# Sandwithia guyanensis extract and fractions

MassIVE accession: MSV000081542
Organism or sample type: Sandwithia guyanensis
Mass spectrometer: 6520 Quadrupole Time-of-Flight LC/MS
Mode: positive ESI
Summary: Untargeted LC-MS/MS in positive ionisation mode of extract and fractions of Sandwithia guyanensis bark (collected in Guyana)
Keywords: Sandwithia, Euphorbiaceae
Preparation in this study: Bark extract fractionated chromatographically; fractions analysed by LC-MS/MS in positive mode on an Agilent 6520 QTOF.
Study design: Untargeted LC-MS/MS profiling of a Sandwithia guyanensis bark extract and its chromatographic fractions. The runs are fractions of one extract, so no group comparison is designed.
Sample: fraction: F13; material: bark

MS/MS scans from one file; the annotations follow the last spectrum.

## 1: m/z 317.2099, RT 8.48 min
Dominant [over 30%]:
55.054 [C4H7+] 67.054 [C5H7+] 69.070 [C5H9+] 79.053 [C6H7+] 81.070 [C6H9+] 83.048 91.056 95.086 [C7H11+] 107.085 [C8H11+] 109.100 119.085 121.065 [C8H9O+] 123.080 [C8H11O+] 131.086 [C10H11+] 155.086 [C12H11+] 157.102 [C12H13+] 169.100 211.112
Intermediate [10 to 30%]:
57.071 59.049 [C3H7O+] 77.041 105.070 [C8H9+] 117.069 143.084 145.101 [C11H13+] 147.080 [C10H11O+] 149.133 167.086 171.115 173.133 [C13H17+] 177.092 189.088 197.131 215.141 231.139 253.157
## 2: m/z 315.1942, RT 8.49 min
Dominant [over 30%]:
69.071 [C5H9+] 77.039 [C6H5+] 119.086 [C9H11+] 143.085 [C11H11+] 255.174 [C18H23O+]
Intermediate [10 to 30%]:
55.053 69.034 [C4H5O+] 83.047 83.086 [C6H11+] 91.053 93.070 [C7H9+] 95.085 [C7H11+] 105.070 [C8H9+] 117.070 [C9H9+] 146.071 156.095 165.069 166.075 169.098 171.116 [C13H15+] 175.077 175.109 177.091 [C11H13O2+] 179.087 181.101 [C14H13+] 183.118 [C14H15+] 185.096 [C13H13O+] 189.090 199.112 [C14H15O+] 199.147 [C15H19+] 203.105 211.145 223.149 [C17H19+] 227.143 [C16H19O+] 231.136 237.128 [C17H17O+]
## 3: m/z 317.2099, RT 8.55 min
Dominant [over 30%]:
55.054 [C4H7+] 67.054 [C5H7+] 69.070 [C5H9+] 79.054 [C6H7+] 121.100 175.111 [C12H15O+]
Intermediate [10 to 30%]:
83.049 [C5H7O+] 83.086 [C6H11+] 95.085 105.070 [C8H9+] 107.049 [C7H7O+] 107.086 [C8H11+] 109.065 [C7H9O+] 109.102 [C8H13+] 123.080 [C8H11O+] 123.118 128.060 133.101 [C10H13+] 135.045 [C8H7O2+] 135.119 137.060 [C8H9O2+] 143.084 144.091 149.095 157.099 159.079 159.115 169.099 183.117 [C14H15+] 189.127 [C13H17O+] 193.098 197.131 209.133 225.162 243.174 [C17H23O+] 271.206 [C19H27O+]
## 4: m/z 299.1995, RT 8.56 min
Dominant [over 30%]:
67.055 [C5H7+] 69.032 69.072 81.070 [C6H9+] 93.069 [C7H9+] 107.085 [C8H11+] 133.101 [C10H13+] 158.108 [C12H14+•] 159.079 170.107 183.116 [C14H15+] 187.112 [C13H15O+] 195.118 196.124 [C15H16+•] 197.132 [C15H17+] 211.147 [C16H19+] 215.107 [C14H15O2+] 217.104 226.134 271.173
Intermediate [10 to 30%]:
91.052 97.063 107.051 131.084 133.066 [C9H9O+] 135.078 143.086 [C11H11+] 145.100 [C11H13+] 154.075 155.082 159.115 161.058 165.071 169.101 [C13H13+] 173.097 [C12H13O+] 181.102 [C14H13+]
## 5: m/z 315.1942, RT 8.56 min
Dominant [over 30%]:
69.070 [C5H9+] 77.039 [C6H5+] 81.071 [C6H9+] 95.049 [C6H7O+] 105.034 [C7H5O+] 111.046 116.058 119.086 [C9H11+] 149.060 [C9H9O2+] 161.094 183.117 [C14H15+] 185.097 201.088 203.102 207.114 217.121 223.147 224.118
Intermediate [10 to 30%]:
79.052 107.050 [C7H7O+] 122.107 137.059 [C8H9O2+] 142.077 [C11H10+•] 145.101 [C11H13+] 159.116 [C12H15+] 163.148 [C12H19+] 168.085 169.099 177.053 182.106 185.060 [C12H9O2+] 185.132 [C14H17+] 191.142 212.117 213.128 [C15H17O+] 241.123 [C16H17O2+]
## 6: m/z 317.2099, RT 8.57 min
Dominant [over 30%]:
55.054 [C4H7+] 67.054 [C5H7+] 69.070 [C5H9+] 79.054 [C6H7+] 81.070 [C6H9+] 83.051 95.086 [C7H11+] 107.086 [C8H11+] 109.065 [C7H9O+] 121.101 [C9H13+] 123.116 131.085 [C10H11+] 143.086 [C11H11+] 161.094 175.111 [C12H15O+] 183.118 185.100 189.127 [C13H17O+] 195.116 197.136 203.141 213.129
Intermediate [10 to 30%]:
93.070 [C7H9+] 105.069 [C8H9+] 121.065 [C8H9O+] 123.079 135.082 135.116 147.120 159.117 [C12H15+] 185.131 196.126 201.128 [C14H17O+] 228.116 248.156 [C19H20+•] 299.197
## 7: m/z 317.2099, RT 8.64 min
Dominant [over 30%]:
69.070 [C5H9+] 93.070 [C7H9+] 105.069 [C8H9+] 107.085 [C8H11+] 117.067 161.098 211.149 [C16H19+]
Intermediate [10 to 30%]:
55.016 57.033 [C3H5O+] 57.069 [C4H9+] 67.055 [C5H7+] 71.049 [C4H7O+] 79.054 [C6H7+] 83.048 [C5H7O+] 91.055 [C7H7+] 95.085 [C7H11+] 97.064 [C6H9O+] 107.049 [C7H7O+] 113.023 [C5H5O3+] 119.085 [C9H11+] 123.079 123.097 145.100 158.075 159.115 160.086 175.116 193.111 201.127 [C14H17O+] 207.117 215.141 224.120 242.164 253.158 [C18H21O+] 253.191 281.189
## 8: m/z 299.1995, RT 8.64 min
Dominant [over 30%]:
67.054 [C5H7+] 69.069 [C5H9+] 79.054 [C6H7+] 81.033 [C5H5O+] 81.070 [C6H9+] 83.047 93.072 105.070 [C8H9+] 109.100 129.071 145.101 [C11H13+] 148.125 [C11H16+•] 155.085 [C12H11+] 159.115 169.102 [C13H13+] 170.108 [C13H14+•] 171.081 [C12H11O+] 181.099 184.125 [C14H16+•] 185.132 [C14H17+] 187.109 189.089 196.123 211.145 225.125
Intermediate [10 to 30%]:
55.054 [C4H7+] 95.083 119.049 [C8H7O+] 135.115 173.094 188.119 189.128 [C13H17O+] 208.127 212.115 257.150 299.197
## 9: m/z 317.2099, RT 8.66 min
Dominant [over 30%]:
55.053 69.033 [C4H5O+] 69.070 [C5H9+] 79.054 [C6H7+] 81.071 [C6H9+] 93.070 [C7H9+] 95.086 [C7H11+] 105.070 [C8H9+] 129.071 [C10H9+] 145.102 [C11H13+] 175.112 [C12H15O+] 187.112 [C13H15O+]
Intermediate [10 to 30%]:
71.049 [C4H7O+] 77.038 83.048 83.086 [C6H11+] 97.064 107.049 [C7H7O+] 107.087 121.065 [C8H9O+] 123.042 125.058 133.102 [C10H13+] 134.109 [C10H14+•] 143.086 [C11H11+] 156.093 [C12H12+•] 157.102 [C12H13+] 161.132 [C12H17+] 183.119 197.134 [C15H17+] 198.105 211.148 [C16H19+] 215.141 228.152 271.204 281.188
## 10: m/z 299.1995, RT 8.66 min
Dominant [over 30%]:
55.054 [C4H7+] 57.033 [C3H5O+] 67.055 [C5H7+] 69.070 [C5H9+] 91.056 119.084 121.065 [C8H9O+] 131.086 [C10H11+] 147.079 147.117 [C11H15+] 155.085 [C12H11+] 177.127 [C12H17O+] 183.118 196.125 [C15H16+•] 253.191
Intermediate [10 to 30%]:
69.032 77.037 79.055 81.071 95.086 [C7H11+] 105.070 [C8H9+] 113.096 [C7H13O+] 121.102 [C9H13+] 129.071 [C10H9+] 133.098 141.068 143.084 166.078 [C13H10+•] 170.108 182.111 185.095 201.125 209.133 [C16H17+] 211.148 [C16H19+] 224.119 [C16H16O+•] 227.141
## 11: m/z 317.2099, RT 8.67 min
Dominant [over 30%]:
69.070 [C5H9+] 79.054 [C6H7+] 81.069 [C6H9+] 83.050 [C5H7O+] 95.084 105.070 [C8H9+] 107.049 [C7H7O+] 107.085 [C8H11+] 121.100 123.080 [C8H11O+] 133.101 [C10H13+] 145.102 [C11H13+] 147.079 169.100 173.095 174.106 175.112 [C12H15O+] 192.093 196.125 [C15H16+•] 213.126 225.126
Intermediate [10 to 30%]:
55.054 [C4H7+] 57.032 109.100 115.053 [C9H7+] 119.086 [C9H11+] 147.115 153.068 156.093 [C12H12+•] 159.081 [C11H11O+] 185.130 187.110 208.086 211.147 213.164 [C16H21+] 253.156
## 12: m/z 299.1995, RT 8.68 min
Dominant [over 30%]:
55.019 67.054 [C5H7+] 69.070 [C5H9+] 107.049 [C7H7O+] 131.085 [C10H11+] 181.102 [C14H13+] 197.131 211.147
Intermediate [10 to 30%]:
57.035 79.054 [C6H7+] 81.069 [C6H9+] 105.070 [C8H9+] 119.084 121.099 128.059 129.070 [C10H9+] 135.081 [C9H11O+] 143.082 145.100 147.079 159.115 170.109 [C13H14+•] 179.083 182.109 [C14H14+•] 183.117 [C14H15+] 186.104 [C13H14O+•] 188.078 189.088 193.100 196.124 [C15H16+•] 199.110 209.131 237.128 [C17H17O+] 238.171 [C18H22+•] 239.181 248.164
## 13: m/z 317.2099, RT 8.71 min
Dominant [over 30%]:
57.069 [C4H9+] 67.055 [C5H7+] 69.071 [C5H9+] 79.053 81.070 [C6H9+] 93.069 [C7H9+] 95.087 105.069 107.050 [C7H7O+] 107.085 109.030 123.081 [C8H11O+] 129.069 [C10H9+] 133.101 [C10H13+] 135.117 [C10H15+] 147.118 154.076 159.115 172.088 [C12H12O+•] 173.095 187.112 [C13H15O+] 197.132 [C15H17+] 211.148 [C16H19+] 215.141 225.163 [C17H21+] 226.135 [C16H18O+•] 231.138 [C15H19O2+]
Intermediate [10 to 30%]:
69.033 [C4H5O+] 83.048 91.057 109.102 [C8H13+] 155.083 161.094 169.103 210.103 243.175 [C17H23O+]
## 14: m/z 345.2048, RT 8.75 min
Dominant [over 30%]:
67.054 [C5H7+] 69.070 [C5H9+] 81.069 [C6H9+] 105.069 [C8H9+] 107.085 [C8H11+] 143.084 147.117 [C11H15+] 171.117 [C13H15+] 175.110 187.111 197.131 211.150 243.171
Intermediate [10 to 30%]:
55.017 57.033 [C3H5O+] 83.048 [C5H7O+] 95.084 121.099 127.052 133.107 134.105 135.081 [C9H11O+] 145.099 149.094 159.116 [C12H15+] 169.047 169.101 [C13H13+] 173.095 193.100 196.124 [C15H16+•] 223.148 [C17H19+] 239.141 243.137 [C16H19O2+] 271.168 [C18H23O2+] 271.205 [C19H27O+] 284.177 [C19H24O2+•]
## 15: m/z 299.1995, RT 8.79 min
Dominant [over 30%]:
55.055 [C4H7+] 77.039 [C6H5+] 79.056 81.070 [C6H9+] 83.049 [C5H7O+] 93.070 [C7H9+] 95.086 [C7H11+] 105.070 [C8H9+] 107.086 [C8H11+] 121.064 [C8H9O+] 123.080 [C8H11O+] 144.094 [C11H12+•] 145.106 168.092 169.101 [C13H13+] 181.102 [C14H13+] 183.116 [C14H15+] 195.114 196.124 [C15H16+•] 199.110 210.138 211.148 [C16H19+] 271.206 [C19H27O+]
Intermediate [10 to 30%]:
69.071 [C5H9+] 91.056 119.046 119.085 [C9H11+] 131.084 143.086 [C11H11+] 147.117 [C11H15+] 154.078 [C12H10+•] 159.118 180.094 [C14H12+•] 210.103 [C15H14O+•] 213.127 [C15H17O+] 225.127 [C16H17O+]
## 16: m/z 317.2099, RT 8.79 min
Dominant [over 30%]:
55.054 [C4H7+] 57.069 [C4H9+] 67.054 [C5H7+] 69.070 [C5H9+] 79.054 [C6H7+] 81.070 [C6H9+] 85.065 [C5H9O+] 93.069 [C7H9+] 107.049 [C7H7O+] 107.085 [C8H11+] 109.067 121.064 [C8H9O+] 134.112 135.080 [C9H11O+] 147.079 157.101 [C12H13+] 159.080 [C11H11O+] 175.111 [C12H15O+] 196.124 [C15H16+•] 211.112 211.151 253.159 [C18H21O+] 253.192 271.204
Intermediate [10 to 30%]:
65.038 [C5H5+] 99.045 [C5H7O2+] 105.070 [C8H9+] 143.084 159.118 [C12H15+] 180.090 183.110 185.097 [C13H13O+] 189.088 189.124 197.095 197.134
## 17: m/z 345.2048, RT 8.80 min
Dominant [over 30%]:
55.054 [C4H7+] 69.070 [C5H9+] 81.070 [C6H9+] 105.070 [C8H9+] 109.101 [C8H13+] 119.085 [C9H11+] 143.084 145.101 [C11H13+] 157.099 171.116 [C13H15+] 175.111 193.100 197.131
Intermediate [10 to 30%]:
67.054 [C5H7+] 69.033 [C4H5O+] 79.053 83.049 [C5H7O+] 95.084 106.079 107.047 107.085 [C8H11+] 121.063 133.100 135.115 183.117 [C14H15+] 185.095 189.125 203.142 [C14H19O+] 210.138 213.123 223.072 225.126 227.141 235.149 [C18H19+] 257.190 [C18H25O+] 271.169 [C18H23O2+]
## 18: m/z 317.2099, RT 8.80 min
Dominant [over 30%]:
69.070 [C5H9+] 79.054 [C6H7+] 81.070 [C6H9+] 93.070 [C7H9+] 95.086 [C7H11+] 107.048 [C7H7O+] 109.100 131.086 [C10H11+] 175.112 [C12H15O+]
Intermediate [10 to 30%]:
53.038 [C4H5+] 55.054 [C4H7+] 67.055 [C5H7+] 69.032 83.085 [C6H11+] 91.054 [C7H7+] 105.069 107.083 119.085 [C9H11+] 145.099 147.116 155.083 161.130 167.085 [C13H11+] 169.101 [C13H13+] 173.096 [C12H13O+] 185.095 [C13H13O+] 189.126 193.096 197.131 203.141 209.132 210.097 211.149 [C16H19+] 217.099 229.124 239.142 [C17H19O+]

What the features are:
1 (317.2099): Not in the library, but it fragments like 7-hydroxy-1,4a-dimethyl-9-oxo-7-propan-2-yl-2,3,4,4b,5,6,10,10a-octahydrophenanthrene-1-carboxylic acid (CC(C)C1(O)C=C2C(=O)CC3C(C)(C(=O)O)CCCC3(C)C2CC1) offset by -18.0106 = -H2O. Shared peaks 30, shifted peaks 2. That gives C20H29O3+. The scaffold is a hypothesis.
2 (315.1942): Ion formula C20H27O3+; adduct and structure open.
3 (317.2099): Ion formula C20H29O3+; adduct and structure open.
4 (299.1995): Ion formula C20H27O2+; adduct and structure open.
5 (315.1942): Ion formula C20H27O3+; adduct and structure open.
6 (317.2099): Ion formula C20H29O3+; adduct and structure open.
7 (317.2099): Ion formula C20H29O3+; adduct and structure open.
Possible structures for C20H28O3 [M+H]+ (probability): 0.23 Petasin, C=C(C)C1CC2(C)C(=CC1=O)CCC(OC(=O)C(C)=CC)C2C; 0.06 5,6-epoxyretinoate, CC(C=CC12OC1(C)CCCC2(C)C)=CC=CC(C)=CC(=O)O; 0.71 other
8 (299.1995): Ion formula C20H27O2+; adduct and structure open.
9 (317.2099): Ion C20H29O3+, likely [M+H]+ of C20H28O3; structure open.
10 (299.1995): Ion formula C20H27O2+; adduct and structure open.
11 (317.2099): Ion formula C20H29O3+; adduct and structure open.
12 (299.1995): Ion formula C20H27O2+; adduct and structure open.
Possible structures (probability): 0.24 Norethynodrel, C#CC1(O)CCC2C3CCC4=C(CCC(=O)C4)C3CCC21C as [M+H]+; 0.04 15-deoxy-PGJ2, CCCCCC=CC=C1C(=O)C=CC1CC=CCCCC(=O)O as [M+H-H2O]+; 0.72 other
13 (317.2099): Ion formula C20H29O3+; adduct and structure open.
Possible structures for C20H28O3 [M+H]+ (probability): 0.09 5,6-epoxyretinoate, CC(C=CC12OC1(C)CCCC2(C)C)=CC=CC(C)=CC(=O)O; 0.05 hydroxyretinoate, CC(C=CC1=C(C)C(O)CCC1(C)C)=CC=CC(C)=CC(=O)O; 0.86 other
14 (345.2048): Ion formula C21H29O4+; adduct and structure open.
15 (299.1995): Ion formula C20H27O2+; adduct and structure open.
16 (317.2099): Ion formula C20H29O3+; adduct and structure open.
17 (345.2048): Ion formula C21H29O4+; adduct and structure open.
18 (317.2099): Ion formula C20H29O3+; adduct and structure open.
